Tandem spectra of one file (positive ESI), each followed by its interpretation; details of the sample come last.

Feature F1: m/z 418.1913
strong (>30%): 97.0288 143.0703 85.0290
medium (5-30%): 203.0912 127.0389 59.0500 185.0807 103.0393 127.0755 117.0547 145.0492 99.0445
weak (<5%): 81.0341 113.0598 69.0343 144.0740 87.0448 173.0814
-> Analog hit: Palatinose | OCC1OC(OCC2OC(O)(CO)C(O)C2O)C(O)C(O)C1O | [M+NH4]+ | delta +58.0419 | +C3H6O. Formula C15H28O12, [M+NH4]+. The formula is firmer than the structure. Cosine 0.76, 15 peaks. Observed at 7.4 min. CE 35.
Annotated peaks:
69.0343 C4H5O+
81.0341 C5H5O+
85.0290 C4H5O2+
87.0448 C4H7O2+
97.0288 C5H5O2+
99.0445 C5H7O2+
103.0393 C4H7O3+
113.0598 C6H9O2+
127.0389 C6H7O3+
127.0755 C7H11O2+
143.0703 C7H11O3+
145.0492 C6H9O4+
173.0814 C8H13O4+
185.0807 C9H13O4+
203.0912 C9H15O5+

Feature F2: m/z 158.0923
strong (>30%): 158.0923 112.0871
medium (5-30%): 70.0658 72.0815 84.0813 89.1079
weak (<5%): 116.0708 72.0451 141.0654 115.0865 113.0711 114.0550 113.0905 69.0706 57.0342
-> Ion C6H12N3O2+, likely [M+H]+ of C6H11N3O2; structure open. Likely class: Carboxylic acids and derivatives. (p = 0.93). Observed at 7.2 min. CE 35.
Annotated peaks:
70.0658 C4H8N+ (C2H4N2O2 lost)
72.0451 C3H6NO+ (C3H6N2O lost)
72.0815 C4H10N+ (C2H2N2O2 lost)
84.0813 C5H10N+ (CH2N2O2 lost)
112.0871 C5H10N3+ (CH2O2 lost)
113.0711 C5H9N2O+ (CH3NO lost)
114.0550 C5H8NO2+ (CH4N2 lost)
115.0865 C5H11N2O+ (HNCO lost)
116.0708 C5H10NO2+ (CH2N2 lost)
141.0654 C6H9N2O2+ (NH3 lost)
158.0923 precursor
Candidates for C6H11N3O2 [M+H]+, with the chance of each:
2-amino-5-(cyanoamino)pentanoic acid, N#CNCCCC(N)C(=O)O 0.30
NC1=NCCCC(C(=O)O)N1 0.23
2-amino-2-(propyliminomethylimino)acetic acid, CCCN=CN=C(N)C(=O)O 0.04
something else 0.43

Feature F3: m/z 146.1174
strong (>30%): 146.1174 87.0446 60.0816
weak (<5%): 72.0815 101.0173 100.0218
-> Ion formula C7H16NO2+; adduct and structure open. (p = 1.00). Observed at 7.6 min. CE 35.
Annotated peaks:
60.0816 C3H10N+ (C4H6O2 lost)
72.0815 C4H10N+ (C3H6O2 lost)
87.0446 C4H7O2+ (C3H9N lost)
146.1174 precursor

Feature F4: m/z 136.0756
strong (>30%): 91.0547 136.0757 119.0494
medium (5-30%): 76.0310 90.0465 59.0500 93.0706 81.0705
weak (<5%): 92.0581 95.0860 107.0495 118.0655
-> Ion formula C8H10NO+; adduct and structure open. Possibly formed in the source. (p = 1.00). Observed at 7.0 min. CE 35.
Annotated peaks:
59.0500 C3H7O+ (C5H3N lost)
76.0310 C6H4+•
81.0705 C6H9+ (C2HNO lost)
90.0465 C7H6+•
91.0547 C7H7+ (CH3NO lost)
93.0706 C7H9+ (HNCO lost)
119.0494 C8H7O+ (NH3 lost)
136.0757 precursor

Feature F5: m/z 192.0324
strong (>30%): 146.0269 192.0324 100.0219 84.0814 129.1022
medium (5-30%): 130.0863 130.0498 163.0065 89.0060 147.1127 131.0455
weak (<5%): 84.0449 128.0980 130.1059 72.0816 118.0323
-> Ion C6H10NO4S+, likely [M+H]+ of C6H9NO4S; structure open. Likely class: Carboxylic acids and derivatives. (p = 0.95). Observed at 8.7 min. CE 35.
Annotated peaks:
84.0814 C5H10N+
89.0060 C3H5OS+
100.0219 C4H6NS+ (C2H4O4 lost)
130.0498 C5H8NO3+ (CH2OS lost)
146.0269 C5H8NO2S+ (CH2O2 lost)
163.0065 C5H7O4S+ (CH3N lost)
192.0324 precursor
Candidates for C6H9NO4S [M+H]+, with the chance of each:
thiomorpholine-2,5-dicarboxylic acid, O=C(O)C1CSC(C(=O)O)CN1 0.34
2-methyl-1,3-thiazolidine-2,4-dicarboxylic acid, CC1(C(=O)O)NC(C(=O)O)CS1 0.19
thiomorpholine-3,5-dicarboxylic acid, O=C(O)C1CSCC(C(=O)O)N1 0.09
something else 0.38

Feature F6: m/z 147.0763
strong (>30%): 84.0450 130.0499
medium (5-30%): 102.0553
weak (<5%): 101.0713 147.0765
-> Glutamine, C5H10N2O3, [M+H]+, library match (level 2). SMILES NC(=O)CCC(N)C(=O)O Isomers are not excluded. (Organic acids and derivatives / Carboxylic acids and derivatives). Observed at 9.2 min. CE 35.
Annotated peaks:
84.0450 C4H6NO+ (CH5NO2 lost)
101.0713 C4H9N2O+ (CH2O2 lost)
102.0553 C4H8NO2+ (CH3NO lost)
130.0499 C5H8NO3+ (NH3 lost)
147.0765 precursor

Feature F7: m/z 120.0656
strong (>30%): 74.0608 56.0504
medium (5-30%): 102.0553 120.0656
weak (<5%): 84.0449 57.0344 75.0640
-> Ion C4H10NO3+, likely [M+H]+ of C4H9NO3; structure open. Likely class: Carboxylic acids and derivatives. (p = 1.00). Observed at 8.3 min. CE 35.
Annotated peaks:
56.0504 C3H6N+ (CH2O2 + H2O lost)
74.0608 C3H8NO+ (CH2O2 lost)
84.0449 C4H6NO+ (2 H2O lost)
102.0553 C4H8NO2+ (H2O lost)
120.0656 precursor
Candidates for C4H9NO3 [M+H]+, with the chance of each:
threonine, CC(O)C(N)C(=O)O 0.16
something else 0.84

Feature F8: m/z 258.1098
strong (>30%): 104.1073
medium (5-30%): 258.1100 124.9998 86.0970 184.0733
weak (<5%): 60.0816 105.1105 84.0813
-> Glycero-3-phosphocholine, C8H20NO6P, [M+H]+, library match (level 2). SMILES C[N+](C)(C)CCOP(=O)([O-])OCC(O)CO. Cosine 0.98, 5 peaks. Observed at 8.5 min. CE 35.
Annotated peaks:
60.0816 C3H10N+
86.0970 C5H12N+
104.1073 C5H14NO+
124.9998 C2H6O4P+
184.0733 C5H15NO4P+ (C3H6O2 lost)
258.1100 precursor

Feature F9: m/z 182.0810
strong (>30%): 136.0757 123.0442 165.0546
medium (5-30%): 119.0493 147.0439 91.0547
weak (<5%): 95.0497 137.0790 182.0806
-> Ion formula C9H12NO3+; adduct and structure open. Likely class: Carboxylic acids and derivatives. (p = 1.00). Observed at 7.0 min. CE 35.
Annotated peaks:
91.0547 C7H7+ (C2H5NO3 lost)
95.0497 C6H7O+ (C3H5NO2 lost)
119.0493 C8H7O+ (CH5NO2 lost)
123.0442 C7H7O2+ (C2H5NO lost)
136.0757 C8H10NO+ (CH2O2 lost)
147.0439 C9H7O2+ (H2O + NH3 lost)
165.0546 C9H9O3+ (NH3 lost)
182.0806 precursor

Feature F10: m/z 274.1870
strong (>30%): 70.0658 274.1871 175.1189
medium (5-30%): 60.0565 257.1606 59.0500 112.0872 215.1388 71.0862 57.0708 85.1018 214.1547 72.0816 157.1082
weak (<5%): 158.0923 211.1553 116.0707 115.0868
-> Ion C11H24N5O3+, likely [M+H]+ of C11H23N5O3; structure open. Likely class: Carboxylic acids and derivatives. (p = 0.98). Observed at 8.3 min. CE 35.
Annotated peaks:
57.0708 C4H9+
59.0500 C3H7O+
70.0658 C4H8N+
71.0862 C5H11+
72.0816 C4H10N+
85.1018 C6H13+
112.0872 C5H10N3+
157.1082 C6H13N4O+
158.0923 C6H12N3O2+
175.1189 C6H15N4O2+ (C5H9NO lost)
211.1553 C10H19N4O+ (CH5NO2 lost)
274.1871 precursor
Candidates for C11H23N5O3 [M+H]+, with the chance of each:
Arg-Val, CC(C)C(NC(=O)C(N)CCCNC(=N)N)C(=O)O 0.20
something else 0.80

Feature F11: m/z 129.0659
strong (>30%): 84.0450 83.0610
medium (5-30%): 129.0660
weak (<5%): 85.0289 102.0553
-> Ion formula C5H9N2O2+; adduct and structure open. Likely class: Carboxylic acids and derivatives. (p = 1.00). Observed at 8.9 min. CE 35.
Annotated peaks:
83.0610 C4H7N2+ (CH2O2 lost)
84.0450 C4H6NO+ (CH3NO lost)
129.0660 precursor
Candidates, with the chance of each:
Glutamine, NC(=O)CCC(N)C(=O)O as [M+H-H2O]+ 0.30
2-Amino-4-cyanobutanoic acid, N#CCCC(N)C(=O)O as [M+H]+ 0.17
5-amino-3,4-dihydro-2H-pyrrole-2-carboxylic acid, NC1=NC(C(=O)O)CC1 as [M+H]+ 0.06
something else 0.47

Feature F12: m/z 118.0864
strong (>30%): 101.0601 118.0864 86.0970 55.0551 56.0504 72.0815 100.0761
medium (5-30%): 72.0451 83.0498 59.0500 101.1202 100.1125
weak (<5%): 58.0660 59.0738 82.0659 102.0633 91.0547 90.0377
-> Ion formula C5H12NO2+; adduct and structure open. Likely class: Fatty Acyls. (p = 1.00). Observed at 8.4 min. CE 35.
Annotated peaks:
55.0551 C4H7+ (CH5NO2 lost)
56.0504 C3H6N+ (C2H6O2 lost)
58.0660 C3H8N+ (C2H4O2 lost)
59.0500 C3H7O+ (C2H5NO lost)
72.0451 C3H6NO+ (C2H6O lost)
72.0815 C4H10N+ (CH2O2 lost)
83.0498 C5H7O+ (H2O + NH3 lost)
100.0761 C5H10NO+ (H2O lost)
101.0601 C5H9O2+ (NH3 lost)
118.0864 precursor

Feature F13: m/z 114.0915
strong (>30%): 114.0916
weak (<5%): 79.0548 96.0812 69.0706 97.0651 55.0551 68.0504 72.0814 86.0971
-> Ion formula C6H12NO+; adduct and structure open. (p = 1.00). Observed at 8.3 min. CE 35.
Annotated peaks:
55.0551 C4H7+ (C2H5NO lost)
68.0504 C4H6N+ (C2H6O lost)
69.0706 C5H9+ (CH3NO lost)
72.0814 C4H10N+ (C2H2O lost)
79.0548 C6H7+ (H2O + NH3 lost)
86.0971 C5H12N+ (CO lost)
96.0812 C6H10N+ (H2O lost)
97.0651 C6H9O+ (NH3 lost)
114.0916 precursor

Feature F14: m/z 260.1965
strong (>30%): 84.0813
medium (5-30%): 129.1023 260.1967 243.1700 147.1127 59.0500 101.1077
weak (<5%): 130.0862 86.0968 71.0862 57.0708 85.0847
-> H-Lys-Leu-OH, C12H25N3O3, [M+H]+, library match (level 2). SMILES CC(C)CC(NC(=O)C(N)CCCCN)C(=O)O Regioisomers cannot be ruled out by MS2. Belongs to Carboxylic acids and derivatives. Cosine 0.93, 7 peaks. Observed at 7.2 min. CE 35.
Annotated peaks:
84.0813 C5H10N+
86.0968 C5H12N+
101.1077 C5H13N2+
129.1023 C6H13N2O+
130.0862 C6H12NO2+
147.1127 C6H15N2O2+
260.1967 precursor

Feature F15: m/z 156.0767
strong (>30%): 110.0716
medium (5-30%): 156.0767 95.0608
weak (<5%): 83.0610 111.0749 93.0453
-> [M+H]+ of C6H9N3O2: histidine, NC(Cc1c[nH]cn1)C(=O)O. Likely class: Carboxylic acids and derivatives. (p = 0.91). Observed at 8.7 min. CE 35.
Annotated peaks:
95.0608 C5H7N2+ (CH3NO2 lost)
110.0716 C5H8N3+ histidine immonium
156.0767 precursor
Candidates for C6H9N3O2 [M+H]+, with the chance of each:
histidine, NC(Cc1c[nH]cn1)C(=O)O 0.91
something else 0.09

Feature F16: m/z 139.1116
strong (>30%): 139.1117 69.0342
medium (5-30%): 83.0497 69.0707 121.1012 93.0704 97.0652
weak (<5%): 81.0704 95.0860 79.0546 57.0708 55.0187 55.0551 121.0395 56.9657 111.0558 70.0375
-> Neutral formula C9H14O ([M+H]+); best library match Isophorone, SMILES CC1=CC(=O)CC(C)(C)C1. Regioisomers cannot be ruled out by MS2. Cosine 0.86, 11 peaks. Observed at 7.8 min. CE 35.
Annotated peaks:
55.0551 C4H7+ (C5H8O lost)
69.0342 C4H5O+ (C5H10 lost)
79.0546 C6H7+ (C3H8O lost)
81.0704 C6H9+ (C3H6O lost)
83.0497 C5H7O+ (C4H8 lost)
93.0704 C7H9+ (C2H6O lost)
95.0860 C7H11+ (C2H4O lost)
97.0652 C6H9O+ (C3H6 lost)
121.1012 C9H13+ (H2O lost)
139.1117 precursor

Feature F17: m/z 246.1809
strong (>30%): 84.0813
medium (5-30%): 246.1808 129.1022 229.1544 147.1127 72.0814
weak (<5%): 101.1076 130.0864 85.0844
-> Ion C11H24N3O3+, likely [M+H]+ of C11H23N3O3; structure open. Likely class: Carboxylic acids and derivatives. (p = 0.99). Observed at 8.2 min. CE 35.
Annotated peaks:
72.0814 C4H10N+
84.0813 C5H10N+
101.1076 C5H13N2+
129.1022 C6H13N2O+
130.0864 C6H12NO2+
147.1127 C6H15N2O2+ (C5H9NO lost)
229.1544 C11H21N2O3+ (NH3 lost)
246.1808 precursor
Candidates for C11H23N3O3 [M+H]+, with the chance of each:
Lysylvaline, CC(C)C(NC(=O)C(N)CCCCN)C(=O)O 0.30
Valyllysine, CC(C)C(N)C(=O)NC(CCCCN)C(=O)O 0.05
something else 0.65

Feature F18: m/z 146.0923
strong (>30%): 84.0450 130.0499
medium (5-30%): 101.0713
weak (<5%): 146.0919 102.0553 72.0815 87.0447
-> Ion C5H12N3O2+, likely [M+H]+ of C5H11N3O2; structure open. Likely class: Carboxylic acids and derivatives. (p = 0.99). Observed at 9.1 min. CE 35.
Annotated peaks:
84.0450 C4H6NO+ (CH6N2O lost)
101.0713 C4H9N2O+ (CH3NO lost)
146.0919 precursor
Candidates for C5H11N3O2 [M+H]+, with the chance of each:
4-guanidinobutanoic acid, NC(N)=NCCCC(=O)O 0.38
something else 0.62

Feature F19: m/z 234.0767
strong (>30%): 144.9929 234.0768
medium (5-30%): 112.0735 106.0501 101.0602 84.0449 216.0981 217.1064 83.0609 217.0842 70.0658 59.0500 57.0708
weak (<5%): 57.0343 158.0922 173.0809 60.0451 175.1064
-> Ion formula C7H17NNaO4S+; adduct and structure open. Another ion of the same compound would help confirm this. (p = 0.98). Observed at 7.9 min. CE 35.
Annotated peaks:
57.0343 C3H5O+
57.0708 C4H9+
59.0500 C3H7O+
70.0658 C4H8N+
84.0449 C4H6NO+
101.0602 C5H9O2+
106.0501 C3H8NO3+
112.0735 C4H11NNaO+
144.9929 C3H6NaO3S+ (C4H11NO lost)
234.0768 precursor

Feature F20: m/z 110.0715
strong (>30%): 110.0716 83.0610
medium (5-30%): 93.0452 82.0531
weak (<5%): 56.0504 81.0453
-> Ion formula C5H8N3+; adduct and structure open. Possibly formed in the source. (p = 1.00). Observed at 8.6 min. CE 35.
Annotated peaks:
56.0504 C3H6N+ (C2H2N2 lost)
81.0453 C4H5N2+ (CH3N lost)
83.0610 C4H7N2+ (HCN lost)
93.0452 C5H5N2+ (NH3 lost)
110.0716 precursor

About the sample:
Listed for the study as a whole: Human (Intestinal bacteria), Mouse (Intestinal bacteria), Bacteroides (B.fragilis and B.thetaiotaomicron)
Mass spectrometer: Thermo Q-Exactive HF
Sample: time: 24 h; treatment: 13C-labelled inulin tracer; material: microbial cells; method: HILIC-HRMS; sample source: Human feces
Data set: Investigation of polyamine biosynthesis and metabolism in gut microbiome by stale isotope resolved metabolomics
